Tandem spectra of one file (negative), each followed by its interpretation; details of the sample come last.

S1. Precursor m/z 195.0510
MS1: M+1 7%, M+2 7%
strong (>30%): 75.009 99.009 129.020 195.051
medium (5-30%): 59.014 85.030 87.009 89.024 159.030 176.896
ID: Ion C6H11O7-, likely [M-H]- of C6H12O7; structure open. It comes off at 5.1 min. Energy setting: 30.
Ranked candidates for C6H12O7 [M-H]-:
- 47% Gluconic acid, O=C(O)C(O)C(O)C(O)C(O)CO
- 4% 2,3,4,4,6-pentahydroxyhexanoic acid, O=C(O)C(O)C(O)C(O)(O)CCO
- 49% not listed
Fragment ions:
- 195.051 = C6H11O7- (precursor)
- 159.030 = C6H7O5- (loss of 2 H2O)
- 129.020 = C5H5O4- (loss of CH6O3)
- 99.009 = C4H3O3- (loss of C2H8O4)
- 89.024 = C3H5O3-
- 87.009 = C3H3O3-
- 85.030 = C4H5O2-
- 75.009 = C2H3O3-
- 59.014 = C2H3O2-

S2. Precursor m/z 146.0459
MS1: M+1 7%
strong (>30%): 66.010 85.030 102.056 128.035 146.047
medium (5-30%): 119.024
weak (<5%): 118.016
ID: Ion formula C5H8NO4-; adduct and structure open. Class: Carboxylic acids and derivatives. It comes off at 5.1 min. Energy setting: 50.
Fragment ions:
- 146.047 = C5H8NO4- (precursor)
- 128.035 = C5H6NO3- (loss of H2O)
- 102.056 = C4H8NO2- (loss of CO2)
- 85.030 = C4H5O2- (loss of CH3NO2)

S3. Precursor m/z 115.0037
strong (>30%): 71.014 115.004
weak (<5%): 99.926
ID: Ion C4H3O4-, likely [M-H]- of C4H4O4; structure open. It comes off at 5.1 min. Energy setting: 10.
Ranked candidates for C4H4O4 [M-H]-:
- 31% Fumaric acid, O=C(O)C=CC(=O)O
- 11% 3-hydroxy-4-oxobut-2-enoic acid, O=CC(O)=CC(=O)O
- 58% not listed
Fragment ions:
- 115.004 = C4H3O4- (precursor)
- 71.014 = C3H3O2- (loss of CO2)

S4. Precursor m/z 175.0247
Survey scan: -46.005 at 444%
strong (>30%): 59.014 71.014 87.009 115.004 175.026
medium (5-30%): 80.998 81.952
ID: Ion formula C6H7O6-; adduct and structure open. It comes off at 5.1 min. Energy setting: 30.
Fragment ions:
- 175.026 = C6H7O6- (precursor)
- 115.004 = C4H3O4- (loss of C2H4O2)
- 87.009 = C3H3O3- (loss of C3H4O3)
- 80.998 = C4HO2- (loss of C2H6O4)
- 71.014 = C3H3O2-
- 59.014 = C2H3O2-

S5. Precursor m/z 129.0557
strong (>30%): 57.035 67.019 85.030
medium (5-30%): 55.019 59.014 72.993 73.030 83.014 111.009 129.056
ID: Ion formula C6H9O3-; adduct and structure open. It comes off at 5.1 min. Energy setting: 30.
Fragment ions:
- 129.056 = C6H9O3- (precursor)
- 85.030 = C4H5O2- (loss of C2H4O)
- 83.014 = C4H3O2- (loss of C2H6O)
- 73.030 = C3H5O2- (loss of C3H4O)
- 72.993 = C2HO3- (loss of C4H8)
- 67.019 = C4H3O- (loss of C2H6O2)
- 59.014 = C2H3O2- (loss of C4H6O)
- 57.035 = C3H5O- (loss of C3H4O2)
- 55.019 = C3H3O- (loss of C3H6O2)

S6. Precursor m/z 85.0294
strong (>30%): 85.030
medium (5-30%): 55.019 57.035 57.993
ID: Ion formula C4H5O2-; adduct and structure open. May be an in-source fragment. It comes off at 5.1 min. Energy setting: 10.
Fragment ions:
- 85.030 = C4H5O2- (precursor)
- 57.035 = C3H5O- (loss of CO)
- 55.019 = C3H3O- (loss of CH2O)

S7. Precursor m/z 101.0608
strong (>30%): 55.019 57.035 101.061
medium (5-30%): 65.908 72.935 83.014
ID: Ion C5H9O2-, likely [M-H]- of C5H10O2; structure open. It comes off at 5.1 min. Energy setting: 50.
Ranked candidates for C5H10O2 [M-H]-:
- 27% 2-methylbutanoate, CCC(C)C(=O)O
- 10% Ethyl propionate, CCOC(=O)CC
- 9% isovalerate, CC(C)CC(=O)O
- 8% Pivalic acid, CC(C)(C)C(=O)O
- 46% not listed
Fragment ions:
- 101.061 = C5H9O2- (precursor)
- 57.035 = C3H5O- (loss of C2H4O)
- 55.019 = C3H3O- (loss of C2H6O)

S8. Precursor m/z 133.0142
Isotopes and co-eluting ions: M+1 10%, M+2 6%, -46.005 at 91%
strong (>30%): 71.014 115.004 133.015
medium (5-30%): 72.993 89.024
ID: Ion formula C4H5O5-; adduct and structure open. Class: Hydroxy acids and derivatives. It comes off at 5.1 min. Energy setting: 40.
Fragment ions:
- 133.015 = C4H5O5- (precursor)
- 115.004 = C4H3O4- (loss of H2O)
- 89.024 = C3H5O3- (loss of CO2)
- 72.993 = C2HO3- (loss of C2H4O2)
- 71.014 = C3H3O2- (loss of CH2O3)

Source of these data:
Acquired on: Thermo Orbitrap Exploris 120
Sample: run type: pooled QC; chromatography: HILIC; Premier ZHILIC column (2.1 × 100 mm, 1.7 μm); material: Colon
Project: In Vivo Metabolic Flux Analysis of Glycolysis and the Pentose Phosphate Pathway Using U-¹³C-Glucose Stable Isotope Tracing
